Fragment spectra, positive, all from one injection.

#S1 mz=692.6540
vs (70-100%)	264.2685 [C18H34N+]
s (30-70%)	70.9455 / 656.6364 [C44H82NO2+ (2 H2O lost)]
m (10-30%)	70.9501 / 252.2679 [C17H34N+] / 292.3000 [C20H38N+] / 644.6372 [C43H82NO2+ (CH4O2 lost)] / 674.6409
w (0-10%)	65.9411 / 282.2805 [C18H36NO+] / 410.1356 / 543.8706
What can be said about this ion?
Ion C44H86NO4+, likely [M+H]+ of C44H85NO4; structure open. tR 20.3 min.

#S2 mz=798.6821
vs (70-100%)	264.2688 [C18H34N+]
s (30-70%)	618.6191 [C41H80NO2+ (C6H12O6 lost)] / 780.6710 [C47H90NO7+ (H2O lost)]
m (10-30%)	184.0734 / 600.6086 [C41H78NO+ (C6H14O7 lost)]
w (0-10%)	252.2697 / 282.2798 [C18H36NO+] / 354.3745 / 588.6067 [C40H78NO+] / 600.5132 / 602.6209
What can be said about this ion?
Level 3: HexCer 18:1;O2/23:0 | C47H91NO8 | [M+H]+. tR 20.3 min.

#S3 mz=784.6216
vs (70-100%)	184.0735 / 645.6180 [C43H81O3+ (C2H6NO4P lost)]
m (10-30%)	394.3409 / 395.3475 / 396.3556 / 397.3586
w (0-10%)	83.0863 [C6H11+] / 95.0861 [C7H11+] / 97.1018 [C7H13+] / 111.1174 [C8H15+] / 390.2765 [C20H41NO4P+] / 391.2803 / 392.2870 / 393.3385
Which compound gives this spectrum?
Ion formula C45H87NO7P+; adduct and structure open. tR 20.3 min.

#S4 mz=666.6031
vs (70-100%)	339.2898 [C21H39O3+] / 367.3208 [C23H43O3+] / 631.5663 [C41H75O4+ (H2O + NH3 lost)]
m (10-30%)	264.2691 [C18H34N+] / 630.6181
w (0-10%)	145.8254 / 249.8373 / 293.2849 / 384.3797 / 393.3387 / 431.3703 / 618.6146 / 631.4711 / 648.6334
Which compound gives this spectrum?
Lipid: DG 18:1_20:1 (C41H76O5, [M+NH4]+). tR 20.4 min.

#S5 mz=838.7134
vs (70-100%)	264.2688 [C18H34N+]
s (30-70%)	640.6392 [C44H82NO+ (C6H14O7 lost)] / 658.6499 [C44H84NO2+ (C6H12O6 lost)] / 820.7026 [C50H94NO7+ (H2O lost)]
m (10-30%)	292.2997 [C20H38N+]
w (0-10%)	184.0733 / 252.2685 [C17H34N+] / 282.2791 [C18H36NO+] / 310.3104 / 394.4042 / 628.6390 [C43H82NO+] / 642.6554 [C44H84NO+ (C6H12O7 lost)] / 653.5447 / 779.6117
Best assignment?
Fragments are those of a hexosylceramide. Mass fits HexCer 18:1;O2/26:1, C50H95NO8, as [M+H]+. Double-bond positions are not determined. tR 20.4 min.

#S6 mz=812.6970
vs (70-100%)	264.2688 [C18H34N+]
s (30-70%)	632.6341 [C42H82NO2+ (C6H12O6 lost)]
m (10-30%)	614.6235 [C42H80NO+ (C6H14O7 lost)] / 794.6870 [C48H92NO7+ (H2O lost)]
w (0-10%)	60.0453 / 247.2421 / 252.2685 [C17H34N+] / 282.2790 [C18H36NO+] / 368.3886 / 444.3313 / 602.6235 / 616.6393
What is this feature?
hexosylceramide; HexCer 18:1;O2/24:0; C48H93NO8; [M+H]+. Double-bond positions are not determined. tR 20.4 min.

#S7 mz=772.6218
vs (70-100%)	381.3365 [C24H45O3+]
s (30-70%)	367.3208 [C23H43O3+] / 383.3521 [C24H47O3+] / 409.3678 [C26H49O3+]
m (10-30%)	364.2614 [C18H39NO4P+] / 369.3362 [C23H45O3+] / 390.2768 [C20H41NO4P+] / 392.2925 [C20H43NO4P+] / 395.3521 [C25H47O3+] / 406.3080 [C21H45NO4P+] / 631.6033 [C42H79O3+ (C2H8NO4P lost)]
w (0-10%)	307.2997 [C21H39O+] / 313.2738 [C19H37O3+] / 378.2770 [C19H41NO4P+]
Best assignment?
Ion formula C44H87NO7P+; adduct and structure open. Likely class: Glycerophospholipids. tR 20.4 min.

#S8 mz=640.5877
vs (70-100%)	339.2896 [C21H39O3+] / 341.3053 [C21H41O3+]
s (30-70%)	264.2689 [C18H34N+] / 605.5510 [C39H73O4+ (H2O + NH3 lost)]
w (0-10%)	85.0733 / 109.1016 / 265.2517 / 267.2679 / 292.3001 [C20H38N+] / 311.2591 / 313.2737 [C19H37O3+] / 367.3214 / 369.3377 / 622.6405
What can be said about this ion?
Ion formula C39H78NO5+; adduct and structure open. Likely class: Glycerolipids. tR 20.5 min.

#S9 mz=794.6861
vs (70-100%)	264.2684 [C18H34N+]
s (30-70%)	794.6868 [C48H92NO7+ precursor]
m (10-30%)	614.6230 [C42H80NO+ (C6H12O6 lost)]
w (0-10%)	60.0452 / 247.2419 / 252.2683 / 282.2788 [C18H36NO+] / 368.3884 / 444.3314 / 602.6232 / 616.6389 [C42H82NO+ (C6H10O6 lost)] / 632.6335 [C42H82NO2+ (C6H10O5 lost)]
What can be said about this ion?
Ion C48H92NO7+, likely [M+H-H2O]+ of C48H93NO8; structure open. Likely class: Sphingolipids. tR 20.5 min.

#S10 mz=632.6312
vs (70-100%)	264.2683 [C18H34N+]
m (10-30%)	282.2788 [C18H36NO+] / 632.6339 [C42H82NO2+ precursor]
w (0-10%)	60.0452 / 247.2418 / 252.2683 [C17H34N+] / 368.3882 / 602.6227 / 614.6227 [C42H80NO+ (H2O lost)]
What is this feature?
Ion formula C42H82NO2+; adduct and structure open. tR 20.5 min.

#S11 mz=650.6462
vs (70-100%)	264.2689 [C18H34N+]
m (10-30%)	282.2792 [C18H36NO+] / 632.6345 [C42H82NO2+ (H2O lost)]
w (0-10%)	60.0453 / 247.2424 / 252.2687 [C17H34N+] / 368.3885 / 602.6237 / 614.6238 [C42H80NO+ (2 H2O lost)]
Identity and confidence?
Cer 18:1;O2/24:0, C42H83NO3, [M+H]+; ceramide by its class-specific fragments. Double-bond positions are not determined. tR 20.5 min.

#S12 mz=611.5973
vs (70-100%)	369.3365 [C23H45O3+]
s (30-70%)	593.5875 [C39H77O3+ (H2O lost)]
m (10-30%)	57.0708 [C4H9+] / 71.0863 [C5H11+] / 85.1019 [C6H13+]
w (0-10%)	57.0345 [C3H5O+] / 75.0451 / 120.8727 / 174.9423 / 238.1460 / 279.8937 / 356.0695 / 409.7514 / 511.0447
Annotation?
Ion formula C39H79O4+; adduct and structure open. Likely class: Glycerolipids. tR 20.5 min.

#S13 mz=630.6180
vs (70-100%)	264.2684 [C18H34N+]
m (10-30%)	282.2789 [C18H36NO+] / 630.6179 [C42H80NO2+ precursor]
w (0-10%)	60.0452 / 247.2420 / 252.2684 [C17H34N+] / 366.3724 / 600.6069 / 612.6072 [C42H78NO+ (H2O lost)]
Annotation?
Ion formula C42H80NO2+; adduct and structure open. Likely class: Sphingolipids. tR 20.5 min.

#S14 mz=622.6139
vs (70-100%)	264.2683 [C18H34N+]
s (30-70%)	604.6047 [C40H78NO2+ (H2O lost)]
m (10-30%)	282.2806 [C18H36NO+] / 292.3004 [C20H38N+]
w (0-10%)	105.9323 / 131.9595 / 140.9482 / 175.1970 / 304.9602 / 496.3245
Which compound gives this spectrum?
Cer 18:1;O2/22:0, C40H79NO3, [M+H]+; ceramide by its class-specific fragments. tR 20.5 min.

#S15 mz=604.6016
vs (70-100%)	264.2686 [C18H34N+]
s (30-70%)	292.3000 [C20H38N+]
m (10-30%)	282.2780
w (0-10%)	114.1090 / 181.2124 / 252.2689 [C17H34N+] / 371.2580 / 394.0088 / 441.3590 / 514.5743 / 586.5893 / 591.5244
Annotation?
Ion formula C40H78NO2+; adduct and structure open. tR 20.5 min.

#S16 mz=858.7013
vs (70-100%)	184.0735 / 313.2738 [C19H37O3+]
s (30-70%)	423.3834 [C27H51O3+] / 661.6133 [C43H81O4+ (C6H15NO6 lost)]
w (0-10%)	264.2684 / 265.2726 / 285.2426 / 349.3461 / 615.6263 / 633.6376 / 678.6675 / 696.6751 / 795.6892 / 858.6953 [C49H96NO10+ precursor]
Annotation?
Fragments are those of a monogalactosyldiacylglycerol. Mass fits MGDG 16:0_24:1, C49H92O10, as [M+NH4]+. tR 20.6 min.

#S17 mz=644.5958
vs (70-100%)	264.2688 [C18H34N+]
w (0-10%)	181.0215 / 292.3017 / 358.0586 / 404.4834 / 464.6645 / 520.4930
Identity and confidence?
Lipid Cer 40:1;O2 (C40H79NO3, [M+Na]+); chains and positions are not fixed. This ion alone may not settle the call. tR 20.6 min.

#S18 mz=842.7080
vs (70-100%)	644.6343 [C43H82NO2+ (C6H14O7 lost)]
s (30-70%)	264.2686 [C18H34N+] / 662.6445 [C43H84NO3+ (C6H12O6 lost)]
m (10-30%)	184.0733 / 632.6339 [C42H82NO2+] / 646.6496 [C43H84NO2+ (C6H12O7 lost)] / 824.6975 [C49H94NO8+ (H2O lost)]
w (0-10%)	247.2419 [C18H31+] / 252.2684 [C17H34N+] / 278.2842 [C19H36N+] / 282.2791 [C18H36NO+] / 292.2997 [C20H38N+] / 380.3886 / 398.3991 [C25H52NO2+]
What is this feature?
Lipid HexCer 43:1;O3 (C49H95NO9, [M+H]+); chains and positions are not fixed. tR 20.6 min.

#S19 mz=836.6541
vs (70-100%)	389.3051 [C25H41O3+] / 651.5350
m (10-30%)	448.3551 [C24H51NO4P+]
w (0-10%)	81.0706 / 93.0706 / 95.0861 / 109.1016 / 121.1014 / 135.1168 / 184.0735 / 341.3051 / 363.2901 [C23H39O3+] / 363.3612 / 695.6353 [C47H83O3+ (C2H8NO4P lost)]
Best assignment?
Ion formula C49H91NO7P+; adduct and structure open. Likely class: Glycerophospholipids. tR 20.6 min.

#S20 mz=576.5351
vs (70-100%)	57.0708 [C4H9+] / 71.0864 [C5H11+]
s (30-70%)	57.0344 [C3H5O+] / 83.0864 [C6H11+] / 85.1018 [C6H13+] / 111.1176 [C8H15+] / 239.2376 [C16H31O+] / 265.2537 [C18H33O+]
m (10-30%)	81.0709 [C6H9+] / 95.0862 [C7H11+] / 97.1020 [C7H13+] / 109.1017 [C8H13+] / 135.1172 [C10H15+] / 247.2424 [C18H31+]
Best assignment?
Ion formula C37H70NO3+; adduct and structure open. tR 20.7 min.
Possible structures for C37H66O3 [M+NH4]+ (probability): Epomusenin A, CCCCCCCCCCCCC=CCCC1OC1CCCCCCCCCCCCCCC1=CC(C)OC1=O (0.07); CCCCCCCCCCCCCCC1OC1CCC=CCCCCCCCCCCCCC1=CC(C)OC1=O (in silico) (0.04); something else (0.89)

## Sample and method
Source: Mus musculus
Acquired on: Q Exactive
Study design: LC-MS/MS data from mouse whole brain lipid extracts and lipid standard mixes were acquired to support FDR-controlled metabolite annotation for imaging mass spectrometry. The runs differ mainly in collision energy and sample type (brain extract vs standard mix).
Run details: extract: chloroform lipid extract, 3x diluted; material: whole brain; genotype: wild type
Data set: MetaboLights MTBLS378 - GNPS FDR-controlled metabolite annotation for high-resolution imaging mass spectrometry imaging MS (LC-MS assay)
